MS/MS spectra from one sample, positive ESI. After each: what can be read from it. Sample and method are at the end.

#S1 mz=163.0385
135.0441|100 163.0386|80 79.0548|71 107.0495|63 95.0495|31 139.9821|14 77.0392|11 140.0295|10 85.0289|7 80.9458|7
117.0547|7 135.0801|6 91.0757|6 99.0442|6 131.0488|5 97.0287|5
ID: Ion formula C9H7O3+; adduct and structure open. (p = 1.00). tR 165 s.

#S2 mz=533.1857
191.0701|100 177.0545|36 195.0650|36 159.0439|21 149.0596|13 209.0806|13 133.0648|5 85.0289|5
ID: Ion formula C23H33O14+; adduct and structure open. (p = 1.00). tR 166 s.

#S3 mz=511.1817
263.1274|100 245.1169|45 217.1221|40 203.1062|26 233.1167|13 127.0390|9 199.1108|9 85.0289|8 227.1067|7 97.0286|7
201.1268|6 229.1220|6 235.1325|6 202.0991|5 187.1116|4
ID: Ion formula C24H31O12+; adduct and structure open. (p = 0.94). tR 168 s.

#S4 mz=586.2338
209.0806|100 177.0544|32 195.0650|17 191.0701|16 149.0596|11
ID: C23H40NO16+; most likely C23H36O16 as [M+NH4]+. No structure assigned. (p = 0.99). tR 168 s.
Chance of each structure for C23H36O16 [M+NH4]+: COC(=O)C1=COC(OC2OC(COC3OC(CO)C(O)C(O)C3O)C(O)C(O)C2O)C2C(C)(O)CCC12O (0.12); COC(=O)C1=COC(OC2OC(COC3OC(CO)C(O)C(O)C3O)C(O)C(O)C2O)C2C(C)C(O)CC12O (0.06); not listed (0.82)

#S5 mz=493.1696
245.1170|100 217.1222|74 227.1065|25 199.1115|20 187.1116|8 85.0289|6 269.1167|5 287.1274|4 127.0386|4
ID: Ion formula C24H29O11+; adduct and structure open. (p = 0.99). tR 169 s.

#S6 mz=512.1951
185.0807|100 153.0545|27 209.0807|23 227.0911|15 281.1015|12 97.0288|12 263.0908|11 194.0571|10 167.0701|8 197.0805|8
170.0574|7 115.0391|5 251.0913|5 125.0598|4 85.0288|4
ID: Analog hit: 2-[(3,4,5-trihydroxyoxan-2-yl)oxymethyl]-6-(3,4,5-trimethoxyphenoxy)oxane-3,4,5-triol | COc1cc(OC2OC(COC3OCC(O)C(O)C3O)C(O)C(O)C2O)cc(OC)c1OC | [M+NH4]+ | delta +15.9949 | +O. That gives C20H30O14 ([M+NH4]+). Reads as an extra oxygen (hydroxylated or oxidized form). Treat the relationship as a lead only. tR 169 s.

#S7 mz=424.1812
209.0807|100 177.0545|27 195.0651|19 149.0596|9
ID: C17H30NO11+; most likely C17H26O11 as [M+NH4]+. No structure assigned. (p = 0.99). tR 170 s.
Chance of each structure for C17H26O11 [M+NH4]+: Ipolamiide, COC(=O)C1=COC(OC2OC(CO)C(O)C(O)C2O)C2C(C)(O)CCC12O (0.29); 5,9-epi-penstemoside, COC(=O)C1=COC(OC2OC(CO)C(O)C(O)C2O)C2C(C)CC(O)C12O (0.06); Shanzhiside methyl ester, COC(=O)C1=COC(OC2OC(CO)C(O)C(O)C2O)C2C1C(O)CC2(C)O (0.06); not listed (0.59)

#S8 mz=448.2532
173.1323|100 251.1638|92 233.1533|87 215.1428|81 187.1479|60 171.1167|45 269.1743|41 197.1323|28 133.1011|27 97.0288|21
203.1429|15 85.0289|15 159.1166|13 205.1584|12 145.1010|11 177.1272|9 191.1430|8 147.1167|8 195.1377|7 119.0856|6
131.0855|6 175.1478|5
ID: C21H38NO9+; most likely C21H34O9 as [M+NH4]+. No structure assigned. (p = 0.99). tR 172 s.

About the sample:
Source: Stachytarpheta cayennensis
Acquired on: Q Exactive
Preparation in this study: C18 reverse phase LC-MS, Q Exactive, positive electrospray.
Sample metadata: extract: methanol-water (4:1); latitude and longitude as deposited: 21.59 N, 157.96 W; method: C18 reverse phase, positive mode, Q Exactive; material: plant
Study: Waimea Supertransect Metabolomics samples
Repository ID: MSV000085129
